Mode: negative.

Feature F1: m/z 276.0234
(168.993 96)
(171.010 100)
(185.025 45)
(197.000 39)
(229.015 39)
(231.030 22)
Not annotated. Retention 11.4 min. Energy setting: 77.

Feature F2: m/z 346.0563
(78.959 100) [O3P-]
(96.970 22) [H2O4P-]
(134.047 9) [C5H4N5-]
(150.980 3) [C3H4O5P-]
(192.991 1) [C5H6O6P-]
(211.002 2) [C5H8O7P-]
(346.057 11) [C10H13N5O7P- precursor]
Neutral formula C10H14N5O7P ([M-H]-); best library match adenosine 5'-monophosphate, SMILES n1(C2OC(COP(=O)(O)O)C(O)C2O)cnc2c(N)ncnc21. The isomer 3'-AMP (Nc1ncnc2c1ncn2C1OC(CO)C(OP(=O)(O)O)C1O) fits about as well. Retention 11.4 min. Energy setting: 77.

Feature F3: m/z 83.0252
(40.007 6)
(41.015 43)
(45.899 6)
(68.001 8) [C2N2O-•]
(83.025 100) [C3H3N2O- precursor]
Ion C3H3N2O-, likely [M-H]- of C3H4N2O; structure open. Confidence 0.99. Retention 11.4 min. Energy setting: 77.
Structure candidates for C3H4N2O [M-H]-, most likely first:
- 0.43 N-cyanoacetamide, CC(=O)NC#N
- 0.57 other

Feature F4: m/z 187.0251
(72.994 100) [C2HO3-]
(99.045 71) [C5H7O2- loss of C2O4]
(125.025 32) [C6H5O3- loss of CH2O3]
(187.026 41) [C7H7O6- precursor]
The ion is C7H7O6-. Confidence 1.00. Retention 11.4 min. Energy setting: 77.

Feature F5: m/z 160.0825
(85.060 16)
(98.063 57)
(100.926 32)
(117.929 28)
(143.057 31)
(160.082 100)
Unassigned. Retention 11.5 min. Energy setting: 77.

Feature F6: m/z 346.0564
(78.959 100) [O3P-]
(86.893 1)
(93.917 2)
(96.970 21) [H2O4P-]
(123.963 2)
(134.047 11) [C5H4N5-]
(150.980 3) [C3H4O5P-]
(178.043 2)
(211.002 2) [C5H8O7P-]
(346.055 6) [C10H13N5O7P- precursor]
C10H14N5O7P, seen as [M-H]-. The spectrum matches adenosine 5'-monophosphate, Nc1ncnc2c1ncn2C1OC(COP(=O)(O)O)C(O)C1O (MSI level 2). The isomer 3'-AMP (Nc1ncnc2c1ncn2C1OC(CO)C(OP(=O)(O)O)C1O) fits about as well. Retention 11.5 min. Energy setting: 77.

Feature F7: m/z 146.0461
(74.025 1)
(85.030 1)
(102.056 100) [C4H8NO2- loss of CO2]
(128.036 49) [C5H6NO3- loss of H2O]
(146.046 45) [C5H8NO4- precursor]
[M-H]- of C5H9NO4: glutamic acid, NC(CCC(=O)O)C(=O)O. Likely class: Carboxylic acids and derivatives. Confidence 0.96. Retention 11.5 min. Energy setting: 77.
Structure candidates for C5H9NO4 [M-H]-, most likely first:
- 0.96 glutamic acid, NC(CCC(=O)O)C(=O)O
- 0.04 other

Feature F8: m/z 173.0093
(72.993 8) [C2HO3-]
(85.029 10) [C4H5O2- loss of C2O4]
(104.054 13)
(111.009 100) [C5H3O3- loss of CH2O3]
(154.947 14)
(154.999 6)
(173.009 9) [C6H5O6- precursor]
The ion is C6H5O6-. Confidence 1.00. Retention 11.5 min. Energy setting: 77.

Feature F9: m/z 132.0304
(71.014 15) [C3H3O2- loss of CH3NO2]
(88.041 100) [C3H6NO2- loss of CO2]
(114.021 5) [C4H4NO3- loss of H2O]
(115.004 22) [C4H3O4- loss of NH3]
(132.030 47) [C4H6NO4- precursor]
[M-H]- of C4H7NO4: Aspartic acid, NC(CC(=O)O)C(=O)O. Confidence 0.97. Retention 11.6 min. Energy setting: 77.
Structure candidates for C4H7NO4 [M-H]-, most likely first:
- 0.97 Aspartic acid, NC(CC(=O)O)C(=O)O
- 0.03 other

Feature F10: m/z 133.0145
(43.019 11) [C2H3O- loss of C2H2O4]
(71.014 57) [C3H3O2- loss of CH2O3]
(75.023 10)
(89.044 13)
(97.932 23)
(113.868 9)
(115.004 100) [C4H3O4- loss of H2O]
(133.015 38) [C4H5O5- precursor]
The ion is C4H5O5-. Confidence 1.00. Retention 11.6 min. Energy setting: 77.

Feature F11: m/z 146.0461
(74.025 1)
(84.939 1)
(85.030 1)
(100.934 2)
(102.056 100) [C4H8NO2- loss of CO2]
(128.036 39) [C5H6NO3- loss of H2O]
(146.046 29) [C5H8NO4- precursor]
The ion is C5H8NO4-. Likely class: Carboxylic acids and derivatives. Confidence 1.00. Retention 11.6 min. Energy setting: 77.

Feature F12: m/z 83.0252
(40.007 10)
(40.019 9) [C2H2N- loss of HNCO]
(41.015 44)
(41.999 9) [CNO- loss of C2H3N]
(68.002 7) [C2N2O-•]
(83.025 100) [C3H3N2O- precursor]
The ion is C3H3N2O-. Confidence 1.00. Retention 11.6 min. Energy setting: 77.

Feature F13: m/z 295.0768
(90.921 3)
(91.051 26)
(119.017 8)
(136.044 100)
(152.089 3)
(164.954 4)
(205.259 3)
Unknown. Retention 11.6 min. Energy setting: 77.

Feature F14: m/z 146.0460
(100.934 4)
(102.056 100) [C4H8NO2- loss of CO2]
(105.123 2)
(126.920 2)
(128.036 41) [C5H6NO3- loss of H2O]
(146.046 32) [C5H8NO4- precursor]
[M-H]- of C5H9NO4: glutamic acid, NC(CCC(=O)O)C(=O)O. Likely class: Carboxylic acids and derivatives. Confidence 0.94. Retention 11.6 min. Energy setting: 77.
Structure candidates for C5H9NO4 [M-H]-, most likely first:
- 0.94 glutamic acid, NC(CCC(=O)O)C(=O)O
- 0.06 other

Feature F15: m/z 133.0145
(43.019 16) [C2H3O- loss of C2H2O4]
(71.014 49) [C3H3O2- loss of CH2O3]
(89.044 15)
(97.931 28)
(115.004 100) [C4H3O4- loss of H2O]
(133.015 41) [C4H5O5- precursor]
The ion is C4H5O5-. Confidence 1.00. Retention 11.6 min. Energy setting: 77.

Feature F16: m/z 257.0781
(53.937 6)
(66.029 7)
(77.888 7)
(82.030 24) [C4H4NO-]
(84.046 14) [C4H6NO-]
(109.077 7) [C6H9N2-]
(110.082 7)
(127.052 22) [C5H7N2O2-]
(128.036 100) [C5H6NO3-]
(169.099 22) [C8H13N2O2- loss of C2O4]
(213.088 11) [C9H13N2O4- loss of CO2]
(236.243 7)
(239.068 24) [C10H11N2O5- loss of H2O]
The ion is C10H13N2O6-. Likely class: Carboxylic acids and derivatives. Confidence 1.00. Retention 11.6 min. Energy setting: 77.

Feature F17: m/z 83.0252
(40.007 12)
(41.015 39)
(41.999 7) [CNO- loss of C2H3N]
(62.078 6)
(83.025 100) [C3H3N2O- precursor]
Ion C3H3N2O-, likely [M-H]- of C3H4N2O; structure open. Confidence 0.98. Retention 11.6 min. Energy setting: 77.
Structure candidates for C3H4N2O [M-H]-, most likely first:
- 0.32 N-cyanoacetamide, CC(=O)NC#N
- 0.68 other

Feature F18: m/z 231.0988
(61.989 22)
(88.040 37) [C3H6NO2-]
(115.004 35) [C4H3O4-]
(115.088 100) [C5H11N2O-]
(116.072 36) [C5H10NO2-]
(187.108 35) [C8H15N2O3- loss of CO2]
(231.099 16) [C9H15N2O5- precursor]
The ion is C9H15N2O5-. Likely class: Carboxylic acids and derivatives. Confidence 1.00. Retention 11.7 min. Energy setting: 77.

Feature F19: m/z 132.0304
(71.014 10) [C3H3O2- loss of CH3NO2]
(88.041 100) [C3H6NO2- loss of CO2]
(106.936 8)
(115.004 26) [C4H3O4- loss of NH3]
(132.030 48) [C4H6NO4- precursor]
[M-H]- of C4H7NO4: Aspartic acid, NC(CC(=O)O)C(=O)O. Confidence 0.97. Retention 11.7 min. Energy setting: 77.
Structure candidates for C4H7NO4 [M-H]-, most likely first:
- 0.97 Aspartic acid, NC(CC(=O)O)C(=O)O
- 0.03 other

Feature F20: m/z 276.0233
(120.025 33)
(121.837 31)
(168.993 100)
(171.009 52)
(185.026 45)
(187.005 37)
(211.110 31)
No confident match or formula. Retention 11.7 min. Energy setting: 77.

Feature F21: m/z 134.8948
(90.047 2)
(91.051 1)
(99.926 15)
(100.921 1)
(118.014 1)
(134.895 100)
No annotation. Retention 11.7 min. Energy setting: 77.

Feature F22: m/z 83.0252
(40.007 12)
(41.015 40)
(41.999 6) [CNO- loss of C2H3N]
(83.025 100) [C3H3N2O- precursor]
Ion C3H3N2O-, likely [M-H]- of C3H4N2O; structure open. Confidence 0.98. Retention 11.7 min. Energy setting: 77.
Structure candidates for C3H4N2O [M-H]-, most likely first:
- 0.32 N-cyanoacetamide, CC(=O)NC#N
- 0.68 other

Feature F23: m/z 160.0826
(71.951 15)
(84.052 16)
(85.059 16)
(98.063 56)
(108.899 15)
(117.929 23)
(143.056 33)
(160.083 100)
Unknown. Retention 11.7 min. Energy setting: 77.

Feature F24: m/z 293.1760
(59.941 9)
(118.130 9)
(220.148 47) [C14H20O2-•]
(221.155 100) [C14H21O2- loss of C3H4O2]
(236.106 45) [C13H16O4-•]
(274.886 10)
Level 4: C17H25O4-. Retention 11.8 min. Energy setting: 77.

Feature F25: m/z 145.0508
(48.918 7)
(81.035 8) [C5H5O- loss of CH2O2 + H2O]
(82.055 7)
(83.050 71) [C5H7O- loss of CH2O3]
(101.061 100) [C5H9O2- loss of CO2]
(124.858 8)
(127.041 9) [C6H7O3- loss of H2O]
(145.051 23) [C6H9O4- precursor]
The ion is C6H9O4-. Confidence 1.00. Retention 11.8 min. Energy setting: 77.

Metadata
Sample origin: Escherichia coli
MS platform: Thermo Orbitrap Exploris 240
Time: 0 h
Material: bacterial cell pellet
Strain: clinical isolate
Treatment: untreated growth control
Data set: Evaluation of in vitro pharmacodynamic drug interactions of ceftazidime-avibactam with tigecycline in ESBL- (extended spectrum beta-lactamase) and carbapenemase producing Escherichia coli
